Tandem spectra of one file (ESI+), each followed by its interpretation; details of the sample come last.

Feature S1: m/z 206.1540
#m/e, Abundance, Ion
206.154, 100, C13H20NO+ (precursor)
133.065, 30, C9H9O+
100.076, 22, C5H10NO+
105.070, 9, C8H9+
Interpretation: Ion C13H20NO+, likely [M+H]+ of C13H19NO; structure open. Confidence 0.98. It comes off at 504 s.

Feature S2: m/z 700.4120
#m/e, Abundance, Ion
99.044, 100, C5H7O2+
89.060, 30, C4H9O2+
133.086, 14, C6H13O3+
99.080, 6, C6H11O+
177.112, 6, C8H17O4+
347.207, 6, C17H31O7+
143.070, 5, C7H11O3+
81.070, 4, C6H9+
87.044, 4, C4H7O2+
489.268, 4, 
231.123, 3, 
Interpretation: Ion C32H62NO15+, likely [M+NH4]+ of C32H58O15; structure open. Confidence 0.99. It comes off at 505 s.

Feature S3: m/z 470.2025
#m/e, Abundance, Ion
155.070, 100, C8H11O3+
453.176, 64, C22H29O10+
261.134, 42, C12H21O6+
173.081, 41, C8H13O4+
217.107, 39, C10H17O5+
111.044, 16, C6H7O2+
149.024, 13, C8H5O3+
99.044, 11, C5H7O2+
89.060, 10, C4H9O2+
193.050, 7, C10H9O4+
129.055, 6, C6H9O3+
83.049, 6, C5H7O+
305.160, 6, C14H25O7+
133.086, 5, C6H13O3+
Interpretation: Ion C22H32NO10+, likely [M+NH4]+ of C22H28O10; structure open. Confidence 0.93. It comes off at 507 s.
Chance of each structure for C22H28O10 [M+NH4]+: 43% O=C1CCCCC(=O)OCCOCCOC(=O)c2ccccc2C(=O)OCCOCCO1; 5% O=C1CCCCC(=O)OCCOCCOC(=O)c2cccc(c2)C(=O)OCCOCCO1; 4% O=C1CCCCC(=O)OCCOC(=O)c2ccccc2C(=O)OCCOCCOCCO1 (in silico); 48% other

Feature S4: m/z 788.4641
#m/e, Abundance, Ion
99.044, 100, C5H7O2+
89.060, 24, C4H9O2+
133.086, 21, C6H13O3+
99.081, 6, C6H11O+
87.044, 5, C4H7O2+
143.070, 4, 
177.112, 3, 
81.070, 3, 
131.071, 3, 
Interpretation: Ion C36H70NO17+, likely [M+NH4]+ of C36H66O17; structure open. Confidence 0.95. It comes off at 507 s.

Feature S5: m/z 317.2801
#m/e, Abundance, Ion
256.264, 100, C16H34NO+
317.280, 78, C17H37N2O3+ (precursor)
230.248, 19, C14H32NO+
88.039, 13, C3H6NO2+
172.133, 9, C9H18NO2+
102.091, 9, C5H12NO+
88.076, 9, C4H10NO+
199.097, 3, 
Interpretation: The ion is C17H37N2O3+. Confidence 0.97. It comes off at 508 s.
Chance of each structure for C17H36N2O3 [M+H]+: 11% CCCCCCCCCCCCN(CCO)CCOC(N)=O (in silico); 89% other

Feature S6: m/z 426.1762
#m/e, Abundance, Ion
155.070, 100, C8H11O3+
261.133, 91, C12H21O6+
217.107, 44, C10H17O5+
173.081, 37, C8H13O4+
409.150, 23, C20H25O9+
111.044, 13, C6H7O2+
99.044, 5, C5H7O2+
83.049, 5, C5H7O+
89.060, 4, C4H9O2+
127.075, 4, 
149.024, 4, 
199.096, 3, 
129.055, 3, 
Interpretation: Ion C20H28NO9+, likely [M+NH4]+ of C20H24O9; structure open. Confidence 0.99. It comes off at 508 s.
Chance of each structure for C20H24O9 [M+NH4]+: 42% O=C1CCCCC(=O)OCCOC(=O)c2ccccc2C(=O)OCCOCCO1; 12% O=C1CCCCC(=O)OCCOC(=O)c2cccc(c2)C(=O)OCCOCCO1; 46% other

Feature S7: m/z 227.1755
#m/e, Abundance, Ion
100.112, 100, C6H14N+
227.176, 51, C12H23N2O2+ (precursor)
209.165, 34, C12H21N2O+
83.086, 4, C6H11+
127.075, 4, 
Interpretation: The ion is C12H23N2O2+. Confidence 1.00. It comes off at 512 s.

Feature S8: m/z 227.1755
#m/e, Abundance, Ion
100.112, 100, C6H14N+
227.176, 49, C12H23N2O2+ (precursor)
209.165, 34, C12H21N2O+
83.086, 4, 
Interpretation: The ion is C12H23N2O2+. Confidence 1.00. It comes off at 518 s.

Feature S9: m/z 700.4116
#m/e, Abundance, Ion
99.044, 100, C5H7O2+
133.086, 21, C6H13O3+
89.060, 20, C4H9O2+
143.070, 4, C7H11O3+
87.044, 4, 
Interpretation: Ion C32H62NO15+, likely [M+NH4]+ of C32H58O15; structure open. Class: Carboxylic acids and derivatives. Confidence 0.99. It comes off at 518 s.

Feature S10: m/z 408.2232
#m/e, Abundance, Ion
187.097, 100, C9H15O4+
155.070, 24, C8H11O3+
111.044, 19, C6H7O2+
143.070, 12, C7H11O3+
115.076, 11, C6H11O2+
161.081, 11, C7H13O4+
129.055, 7, C6H9O3+
217.107, 6, C10H17O5+
249.134, 6, C11H21O6+
83.049, 4, C5H7O+
Interpretation: Ion C18H34NO9+, likely [M+NH4]+ of C18H30O9; structure open. Confidence 0.99. It comes off at 522 s.
Chance of each structure for C18H30O9 [M+NH4]+: 16% COC(=O)CCCCC(=O)OCCOCCOC(=O)CCCCC(=O)OC (in silico); 5% CCCC(C(=O)OC)C(=O)OCCOCCOC(=O)C(CCC)C(=O)OC; 5% COC(=O)C(C(=O)OCCOCCOC(=O)C(C(=O)OC)C(C)C)C(C)C; 74% other

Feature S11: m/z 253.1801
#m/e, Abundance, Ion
119.049, 100, C8H7O+
83.086, 27, C6H11+
163.076, 20, 
153.091, 17, C9H13O2+
117.055, 11, C5H9O3+
107.086, 8, C8H11+
235.169, 7, C15H23O2+
85.065, 6, C5H9O+
95.086, 5, C7H11+
217.159, 5, C15H21O+
159.117, 4, C12H15+
199.148, 4, C15H19+
109.065, 4, 
91.054, 4, 
Interpretation: Ion C15H25O3+, likely [M+H]+ of C15H24O3; structure open. Confidence 0.86. It comes off at 523 s.

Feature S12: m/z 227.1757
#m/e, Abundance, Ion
100.112, 100, C6H14N+
227.176, 50, C12H23N2O2+ (precursor)
209.165, 34, C12H21N2O+
83.086, 4, C6H11+
Interpretation: The ion is C12H23N2O2+. Confidence 1.00. It comes off at 524 s.

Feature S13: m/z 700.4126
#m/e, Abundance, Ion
99.044, 100, C5H7O2+
89.060, 19, C4H9O2+
133.086, 14, C6H13O3+
Interpretation: Ion C32H62NO15+, likely [M+NH4]+ of C32H58O15; structure open. Confidence 0.99. It comes off at 525 s.

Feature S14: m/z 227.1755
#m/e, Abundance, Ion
100.112, 100, C6H14N+
227.176, 48, C12H23N2O2+ (precursor)
209.165, 34, C12H21N2O+
83.086, 4, C6H11+
Interpretation: The ion is C12H23N2O2+. Confidence 1.00. It comes off at 530 s.

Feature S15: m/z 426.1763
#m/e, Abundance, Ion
409.150, 100, C20H25O9+
155.070, 44, C8H11O3+
193.050, 40, C10H9O4+
281.102, 31, C14H17O6+
237.076, 26, C12H13O5+
149.023, 9, C8H5O3+
365.123, 7, C18H21O8+
111.044, 3, 
Interpretation: Ion C20H28NO9+, likely [M+NH4]+ of C20H24O9; structure open. Confidence 0.94. It comes off at 533 s.
Chance of each structure for C20H24O9 [M+NH4]+: 10% O=C1CCCCC(=O)OCCOC(=O)c2cccc(c2)C(=O)OCCOCCO1; 5% O=C1CCCCC(=O)OCCOC(=O)c2ccccc2C(=O)OCCOCCO1; 85% other

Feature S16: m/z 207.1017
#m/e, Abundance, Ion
175.076, 100, C11H11O2+
117.070, 66, C9H9+
207.102, 20, C12H15O3+ (precursor)
119.086, 17, C9H11+
147.081, 8, C10H11O+
149.096, 7, 
Interpretation: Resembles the [M+H-H2O]+ spectrum of Sinapyl alcohol (COc1cc(C=CCO)cc(OC)c1O, m/z 193.0859); the precursor differs by +CH2. (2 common, 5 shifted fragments) That gives C12H15O3+. The link is tentative. It comes off at 534 s.

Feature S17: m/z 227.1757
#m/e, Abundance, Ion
100.112, 100, C6H14N+
227.176, 50, C12H23N2O2+ (precursor)
209.165, 33, C12H21N2O+
83.086, 4, 
Interpretation: The ion is C12H23N2O2+. Confidence 1.00. It comes off at 536 s.

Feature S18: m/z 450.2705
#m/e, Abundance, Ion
215.128, 100, C11H19O4+
161.081, 74, C7H13O4+
143.070, 69, C7H11O3+
111.044, 67, C6H7O2+
129.055, 48, C6H9O3+
201.112, 39, C10H17O4+
101.060, 20, C5H9O2+
115.076, 20, C6H11O2+
153.091, 16, C9H13O2+
183.102, 16, C10H15O3+
147.066, 15, C6H11O4+
83.049, 11, C5H7O+
361.185, 10, C17H29O8+
93.070, 9, C7H9+
Interpretation: Ion C21H40NO9+, likely [M+NH4]+ of C21H36O9; structure open. Confidence 0.97. It comes off at 537 s.

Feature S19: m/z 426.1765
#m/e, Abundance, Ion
409.150, 100, C20H25O9+
155.070, 44, C8H11O3+
193.050, 39, C10H9O4+
281.102, 26, C14H17O6+
237.076, 24, C12H13O5+
161.060, 10, C10H9O2+
149.024, 9, C8H5O3+
365.124, 7, C18H21O8+
133.065, 7, C9H9O+
111.044, 5, C6H7O2+
Interpretation: Ion C20H28NO9+, likely [M+NH4]+ of C20H24O9; structure open. Confidence 0.94. It comes off at 540 s.
Chance of each structure for C20H24O9 [M+NH4]+: 10% O=C1CCCCC(=O)OCCOC(=O)c2cccc(c2)C(=O)OCCOCCO1; 5% O=C1CCCCC(=O)OCCOC(=O)c2ccccc2C(=O)OCCOCCO1; 85% other

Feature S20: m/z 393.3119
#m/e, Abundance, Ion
393.311, 100, C23H41N2O3+ (precursor)
375.301, 67, C23H39N2O2+
266.248, 52, C17H32NO+
231.210, 6, C17H27+
357.289, 4, C23H37N2O+
81.070, 4, C6H9+
249.222, 4, C17H29O+
95.085, 4, C7H11+
149.133, 3, C11H17+
109.101, 2, 
109.065, 2, 
121.102, 2, 
107.086, 2, 
Interpretation: The ion is C23H41N2O3+. Confidence 0.94. It comes off at 540 s.

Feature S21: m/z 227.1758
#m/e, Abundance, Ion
100.112, 100, C6H14N+
227.176, 51, C12H23N2O2+ (precursor)
209.165, 33, C12H21N2O+
83.086, 4, 
Interpretation: The ion is C12H23N2O2+. Confidence 1.00. It comes off at 542 s.

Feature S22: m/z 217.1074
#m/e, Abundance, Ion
155.070, 100, C8H11O3+
173.081, 94, C8H13O4+
217.107, 61, C10H17O5+ (precursor)
111.044, 59, C6H7O2+
77.006, 24, 
113.060, 22, C6H9O2+
129.055, 21, C6H9O3+
97.101, 19, C7H13+
199.112, 18, 
80.948, 17, 
83.049, 16, C5H7O+
101.060, 15, C5H9O2+
91.021, 13, 
111.117, 13, C8H15+
Interpretation: The ion is C10H17O5+. Confidence 0.95. It comes off at 543 s.

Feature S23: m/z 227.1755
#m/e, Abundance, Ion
100.112, 100, C6H14N+
227.176, 48, C12H23N2O2+ (precursor)
209.165, 33, C12H21N2O+
83.086, 4, C6H11+
Interpretation: The ion is C12H23N2O2+. Confidence 1.00. It comes off at 548 s.

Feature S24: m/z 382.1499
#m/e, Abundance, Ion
365.124, 100, C18H21O8+
193.050, 60, C10H9O4+
237.076, 52, C12H13O5+
155.070, 34, C8H11O3+
149.024, 9, C8H5O3+
127.075, 4, 
111.044, 3, 
83.049, 3, 
Interpretation: Ion C18H24NO8+, likely [M+NH4]+ of C18H20O8; structure open. Confidence 0.93. It comes off at 551 s.
Chance of each structure for C18H20O8 [M+NH4]+: 15% O=C1CCCCC(=O)OCCOC(=O)c2cccc(c2)C(=O)OCCO1; 5% O=C1CCCCC(=O)OCCOC(=O)c2ccccc2C(=O)OCCO1 (in silico); 3% O=C1CCCCC(=O)OCCOC(=O)c2ccc(cc2)C(=O)OCCO1 (in silico); 77% other

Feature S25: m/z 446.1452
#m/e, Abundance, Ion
281.102, 100, C14H17O6+
193.050, 97, C10H9O4+
237.076, 44, C12H13O5+
149.024, 37, C8H5O3+
89.060, 19, C4H9O2+
133.086, 14, C6H13O3+
429.119, 8, C22H21O9+
Interpretation: Ion C22H24NO9+, likely [M+NH4]+ of C22H20O9; structure open. Confidence 0.99. It comes off at 555 s.
Chance of each structure for C22H20O9 [M+NH4]+: 46% O=C1OCCOCCOC(=O)c2ccccc2C(=O)OCCOC(=O)c2ccccc21; 20% O=C1OCCOCCOC(=O)c2ccc(cc2)C(=O)OCCOC(=O)c2ccc1cc2; 34% other

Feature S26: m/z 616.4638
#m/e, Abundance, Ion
117.091, 100, C6H13O2+
175.133, 48, C9H19O3+
115.076, 26, C6H11O2+
233.175, 23, C12H25O4+
99.044, 7, C5H7O2+
89.060, 7, C4H9O2+
97.065, 6, C6H9O+
99.081, 6, C6H11O+
101.097, 5, C6H13O+
291.215, 4, 
133.086, 4, C6H13O3+
459.920, 4, 
87.044, 3, 
Interpretation: [M+NH4]+ of C30H62O11: PPG (10), CC(O)COC(C)COC(C)COC(C)COC(C)COC(C)COC(C)COC(C)COC(C)COC(C)CO, or an isomer much like it. Confidence 0.94. It comes off at 556 s.
Chance of each structure for C30H62O11 [M+NH4]+: 47% PPG (10), CC(O)COC(C)COC(C)COC(C)COC(C)COC(C)COC(C)COC(C)COC(C)COC(C)CO; 10% CC(O)COC(C)COC(C)COC(C)COC(C)COCC(C)OCC(C)OCC(C)OCC(C)OCC(C)O; 43% other

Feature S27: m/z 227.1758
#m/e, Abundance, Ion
100.112, 100, C6H14N+
227.176, 50, C12H23N2O2+ (precursor)
209.165, 34, C12H21N2O+
83.086, 4, C6H11+
Interpretation: The ion is C12H23N2O2+. Confidence 1.00. It comes off at 557 s.

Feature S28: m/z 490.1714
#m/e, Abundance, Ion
473.145, 100, C24H25O10+
149.023, 30, C8H5O3+
429.118, 28, C22H21O9+
193.050, 27, C10H9O4+
385.092, 17, C20H17O8+
281.102, 13, C14H17O6+
341.066, 7, C18H13O7+
237.076, 5, C12H13O5+
359.076, 3, 
Interpretation: Ion C24H28NO10+, likely [M+NH4]+ of C24H24O10; structure open. Class: Carboxylic acids and derivatives. Confidence 0.99. It comes off at 559 s.
Chance of each structure for C24H24O10 [M+NH4]+: 22% O=C1OCCOCCOC(=O)c2ccc(cc2)C(=O)OCCOCCOC(=O)c2ccc1cc2; 13% O=C1OCCOCCOC(=O)c2cccc(c2)C(=O)OCCOCCOC(=O)c2cccc1c2; 5% O=C1OCCOCCOC(=O)c2ccccc2C(=O)OCCOCCOC(=O)c2ccccc21; 60% other

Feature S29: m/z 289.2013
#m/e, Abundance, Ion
199.133, 100, C11H19O3+
213.149, 78, C12H21O3+
109.101, 29, C8H13+
99.044, 20, C5H7O2+
103.076, 14, C5H11O2+
137.096, 12, C9H13O+
103.039, 11, C4H7O3+
119.086, 11, C9H11+
181.122, 8, 
95.086, 7, C7H11+
93.070, 7, C7H9+
91.054, 7, C7H7+
121.101, 5, C9H13+
81.070, 4, C6H9+
Interpretation: Ion C15H29O5+, likely [M+H]+ of C15H28O5; structure open. Confidence 0.94. It comes off at 562 s.

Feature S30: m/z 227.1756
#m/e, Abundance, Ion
100.112, 100, C6H14N+
227.176, 52, C12H23N2O2+ (precursor)
209.165, 34, C12H21N2O+
83.086, 4, 
Interpretation: The ion is C12H23N2O2+. Confidence 1.00. It comes off at 563 s.

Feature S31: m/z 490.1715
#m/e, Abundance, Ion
473.145, 100, C24H25O10+
149.024, 32, C8H5O3+
429.119, 28, C22H21O9+
193.050, 26, C10H9O4+
385.092, 18, C20H17O8+
281.102, 10, C14H17O6+
341.067, 6, C18H13O7+
237.076, 4, 
Interpretation: Ion C24H28NO10+, likely [M+NH4]+ of C24H24O10; structure open. Confidence 0.99. It comes off at 565 s.
Chance of each structure for C24H24O10 [M+NH4]+: 22% O=C1OCCOCCOC(=O)c2ccc(cc2)C(=O)OCCOCCOC(=O)c2ccc1cc2; 13% O=C1OCCOCCOC(=O)c2cccc(c2)C(=O)OCCOCCOC(=O)c2cccc1c2; 5% O=C1OCCOCCOC(=O)c2ccccc2C(=O)OCCOCCOC(=O)c2ccccc21; 60% other

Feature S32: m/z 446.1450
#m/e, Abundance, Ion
156.102, 100, C8H14NO2+
281.102, 43, C14H17O6+
128.071, 12, 
212.165, 10, 
193.050, 6, C10H9O4+
112.112, 4, 
346.223, 4, 
237.076, 3, 
Interpretation: Ion formula probably C22H24NO9+. Confidence 0.88. It comes off at 567 s.

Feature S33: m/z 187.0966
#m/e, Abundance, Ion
155.070, 100, C8H11O3+
187.097, 62, C9H15O4+ (precursor)
119.975, 41, 
118.968, 29, 
116.952, 26, 
111.044, 25, C6H7O2+
129.055, 17, C6H9O3+
117.959, 15, 
83.049, 14, C5H7O+
163.965, 10, 
134.963, 9, 
127.075, 8, C7H11O2+
99.081, 7, C6H11O+
101.060, 7, C5H9O2+
Interpretation: The ion is C9H15O4+. Confidence 0.99. It comes off at 568 s.

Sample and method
Source given for the study: environmental samples
Instrument: Q Exactive
Sample: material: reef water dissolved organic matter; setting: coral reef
Project: Moorea2021 Diel PearlJam Recharge
